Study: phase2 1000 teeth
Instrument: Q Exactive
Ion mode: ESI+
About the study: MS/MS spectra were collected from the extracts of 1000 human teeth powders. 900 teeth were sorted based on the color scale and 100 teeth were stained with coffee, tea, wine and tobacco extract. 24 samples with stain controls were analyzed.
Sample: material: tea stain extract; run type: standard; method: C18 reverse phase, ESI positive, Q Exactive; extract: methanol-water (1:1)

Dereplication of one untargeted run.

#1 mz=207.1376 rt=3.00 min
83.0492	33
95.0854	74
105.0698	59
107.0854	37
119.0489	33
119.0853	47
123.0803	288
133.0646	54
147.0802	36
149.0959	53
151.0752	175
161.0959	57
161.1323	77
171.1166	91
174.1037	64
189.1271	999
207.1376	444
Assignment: The ion is C13H19O2+.
Peak formulas, by exact mass: m/z 95.0854 C7H11+; m/z 105.0698 C8H9+; m/z 119.0853 C9H11+ (loss of C4H8O2); m/z 123.0803 C8H11O+ (loss of C5H8O); m/z 133.0646 C9H9O+ (loss of C4H10O); m/z 149.0959 C10H13O+ (loss of C3H6O); m/z 151.0752 C9H11O2+ (loss of C4H8); m/z 161.0959 C11H13O+ (loss of C2H6O); m/z 161.1323 C12H17+ (loss of CH2O2); m/z 171.1166 C13H15+ (loss of 2 H2O); m/z 189.1271 C13H17O+ (loss of H2O); m/z 207.1376 C13H19O2+ precursor

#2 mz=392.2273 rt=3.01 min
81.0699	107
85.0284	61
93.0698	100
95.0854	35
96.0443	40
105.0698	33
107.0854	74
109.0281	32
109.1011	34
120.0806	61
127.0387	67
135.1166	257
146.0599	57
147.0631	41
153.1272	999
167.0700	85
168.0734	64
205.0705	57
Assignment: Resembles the [M+NH4]+ spectrum of 2-(hydroxymethyl)-6-(6-hydroxy-6-methyl-3-propan-2-ylcyclohex-3-en-1-yl)oxyoxane-3,4,5-triol (CC(C)C1=CCC(C)(O)C(OC2OC(CO)C(O)C(O)C2O)C1, m/z 350.2173); the precursor differs by +C2H2O. 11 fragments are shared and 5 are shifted. So [M+NH4]+ of C18H30O8. The formula is firmer than the structure.
Peak formulas, by exact mass: m/z 81.0699 C6H9+; m/z 85.0284 C4H5O2+; m/z 93.0698 C7H9+; m/z 95.0854 C7H11+; m/z 105.0698 C8H9+; m/z 107.0854 C8H11+; m/z 109.1011 C8H13+; m/z 127.0387 C6H7O3+; m/z 135.1166 C10H15+; m/z 153.1272 C10H17O+; m/z 205.0705 C8H13O6+

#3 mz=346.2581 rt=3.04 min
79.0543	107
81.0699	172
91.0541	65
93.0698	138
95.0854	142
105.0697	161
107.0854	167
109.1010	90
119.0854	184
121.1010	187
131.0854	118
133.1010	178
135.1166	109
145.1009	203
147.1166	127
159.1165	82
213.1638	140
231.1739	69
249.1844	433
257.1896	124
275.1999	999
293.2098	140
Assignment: Ion C18H36NO5+, likely [M+NH4]+ of C18H32O5; structure open. Likely class: Fatty Acyls.
Chance of each structure for C18H32O5 [M+NH4]+: 9-epi-9-F1t-PhytoP, CCC1C(O)CC(O)C1C=CC(O)CCCCCCCC(=O)O 0.12; none of these 0.88
Peak formulas, by exact mass: m/z 79.0543 C6H7+; m/z 81.0699 C6H9+; m/z 91.0541 C7H7+; m/z 93.0698 C7H9+; m/z 95.0854 C7H11+; m/z 105.0697 C8H9+; m/z 107.0854 C8H11+; m/z 109.1010 C8H13+; m/z 119.0854 C9H11+; m/z 121.1010 C9H13+; m/z 131.0854 C10H11+; m/z 133.1010 C10H13+; m/z 135.1166 C10H15+; m/z 145.1009 C11H13+; m/z 147.1166 C11H15+; m/z 159.1165 C12H15+; m/z 213.1638 C16H21+; m/z 231.1739 C16H23O+; m/z 249.1844 C16H25O2+ (loss of C2H11NO3); m/z 257.1896 C18H25O+ (loss of H11NO4); m/z 275.1999 C18H27O2+ (loss of H9NO3); m/z 293.2098 C18H29O3+ (loss of 2 H2O + NH3)
